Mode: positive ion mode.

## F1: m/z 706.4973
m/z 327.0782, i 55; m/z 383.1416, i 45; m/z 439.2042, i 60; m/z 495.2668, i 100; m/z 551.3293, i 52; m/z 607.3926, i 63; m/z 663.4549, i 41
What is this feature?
Not annotated. Elutes at 867 s.

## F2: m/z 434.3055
m/z 81.0703, i 50, ion C6H9+; m/z 91.0543, i 73, ion C7H7+; m/z 93.0701, i 30, ion C7H9+; m/z 95.0857, i 66, ion C7H11+; m/z 97.0652, i 21, ion C6H9O+; m/z 107.0859, i 39, ion C8H11+; m/z 109.1013, i 100, ion C8H13+; m/z 119.0859, i 15, ion C9H11+; m/z 121.1012, i 16, ion C9H13+; m/z 123.0805, i 16, ion C8H11O+; m/z 123.1173, i 19, ion C9H15+; m/z 172.0763, i 39, ion C11H10NO+; m/z 174.0917, i 25, ion C11H12NO+; m/z 200.0717, i 20, ion C12H10NO2+; m/z 238.1233, i 19, ion C16H16NO+; m/z 326.2110, i 20, ion C21H28NO2+; m/z 416.2969, i 23, ion C29H38NO+ loss of H2O; m/z 434.3080, i 44, ion C29H40NO2+ (precursor)
Which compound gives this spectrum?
Best ion formula, uncertain: C29H40NO2+. Confidence 0.77. Elutes at 850 s.

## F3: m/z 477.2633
m/z 81.0702, i 7, ion C6H9+; m/z 95.0858, i 8, ion C7H11+; m/z 105.0703, i 4, ion C8H9+; m/z 107.0858, i 6, ion C8H11+; m/z 109.1012, i 6, ion C8H13+; m/z 119.0858, i 5, ion C9H11+; m/z 121.1014, i 5, ion C9H13+; m/z 133.1014, i 4, ion C10H13+; m/z 147.1174, i 6, ion C11H15+; m/z 203.1795, i 4, ion C15H23+; m/z 231.0659, i 5, ion C13H11O4+; m/z 245.0813, i 4, ion C14H13O4+; m/z 259.0961, i 7, ion C15H15O4+; m/z 273.0760, i 26, ion C15H13O5+; m/z 275.0917, i 49, ion C15H15O5+; m/z 299.0916, i 9, ion C17H15O5+; m/z 459.2534, i 13, ion C30H35O4+ loss of H2O; m/z 477.2642, i 100, ion C30H37O5+ (precursor)
Identity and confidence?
Level 4: C30H37O5+. Elutes at 845 s.

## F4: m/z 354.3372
m/z 71.0858, i 42; m/z 81.0701, i 80, ion C6H9+; m/z 83.0859, i 93, ion C6H11+; m/z 85.1014, i 15, ion C6H13+; m/z 93.0701, i 13, ion C7H9+; m/z 95.0858, i 92, ion C7H11+; m/z 97.1014, i 100, ion C7H13+; m/z 103.0757, i 44; m/z 107.0856, i 13, ion C8H11+; m/z 109.1016, i 46, ion C8H13+; m/z 111.1172, i 39, ion C8H15+; m/z 121.1015, i 26, ion C9H13+; m/z 123.1171, i 23, ion C9H15+; m/z 135.1169, i 12, ion C10H15+; m/z 301.2868, i 14; m/z 319.3005, i 35, ion C22H39O+ loss of H2O + NH3; m/z 336.3266, i 13; m/z 354.3377, i 30, ion C22H44NO2+ (precursor)
Identity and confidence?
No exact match. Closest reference: a known compound, NCCCCCCCCCCCCCCCC(=O)C1CCCCC1 ([M+H]+ 338.3417), shifted by +15.9949 (+O). Ion C22H44NO2+, neutral C22H43NO2. Treat the relationship as a lead only. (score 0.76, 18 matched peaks). Elutes at 873 s.

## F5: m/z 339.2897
m/z 81.0703, i 53, ion C6H9+; m/z 83.0856, i 36, ion C6H11+; m/z 93.0700, i 22, ion C7H9+; m/z 95.0857, i 48, ion C7H11+; m/z 97.0650, i 8, ion C6H9O+; m/z 97.1014, i 21, ion C7H13+; m/z 105.0699, i 7, ion C8H9+; m/z 107.0857, i 19, ion C8H11+; m/z 109.1014, i 37, ion C8H13+; m/z 121.1015, i 33, ion C9H13+; m/z 123.0808, i 14, ion C8H11O+; m/z 123.1172, i 15, ion C9H15+; m/z 135.1167, i 26, ion C10H15+; m/z 149.1328, i 7, ion C11H17+; m/z 279.1212, i 7; m/z 294.1694, i 7; m/z 321.2791, i 7, ion C21H37O2+ loss of H2O; m/z 339.2905, i 100, ion C21H39O3+ (precursor)
Annotation?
The ion is C21H39O3+. Likely class: Glycerolipids. Confidence 1.00. Elutes at 842 s.

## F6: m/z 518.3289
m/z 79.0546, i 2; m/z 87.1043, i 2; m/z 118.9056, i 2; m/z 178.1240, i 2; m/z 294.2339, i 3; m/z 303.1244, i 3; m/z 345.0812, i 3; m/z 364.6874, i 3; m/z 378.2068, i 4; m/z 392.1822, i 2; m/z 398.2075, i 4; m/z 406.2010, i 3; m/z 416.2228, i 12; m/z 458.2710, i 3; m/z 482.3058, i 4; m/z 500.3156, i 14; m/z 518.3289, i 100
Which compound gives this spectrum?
No annotation. Elutes at 861 s.

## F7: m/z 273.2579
m/z 81.0700, i 43, ion C6H9+; m/z 93.0701, i 29, ion C7H9+; m/z 95.0857, i 56, ion C7H11+; m/z 105.0701, i 14, ion C8H9+; m/z 107.0858, i 34, ion C8H11+; m/z 109.1015, i 57, ion C8H13+; m/z 119.0860, i 13, ion C9H11+; m/z 121.1014, i 45, ion C9H13+; m/z 123.1171, i 30, ion C9H15+; m/z 135.1171, i 25, ion C10H15+; m/z 147.1171, i 13, ion C11H15+; m/z 149.1330, i 36, ion C11H17+; m/z 161.1328, i 27, ion C12H17+; m/z 177.1650, i 23, ion C13H21+ loss of C7H12; m/z 203.1799, i 13, ion C15H23+ loss of C5H10; m/z 212.1283, i 12; m/z 217.1952, i 13, ion C16H25+ loss of C4H8; m/z 273.2570, i 100, ion C20H33+ (precursor)
Which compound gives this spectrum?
The ion is C20H33+. Confidence 1.00. Elutes at 852 s.

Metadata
Organism listed for the study: Solanum lycopersicum
Mass spectrometer: Q Exactive
Preparation in this study: Extraction with methanol-water (1:1), amitriptyline internal standard, Scherzo column, Q Exactive, positive electrospray ionization.
Material: soil
Extract: methanol-water (1:1)
Method: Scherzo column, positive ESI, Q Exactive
Dataset: Tomato Endophyte Positive Mode
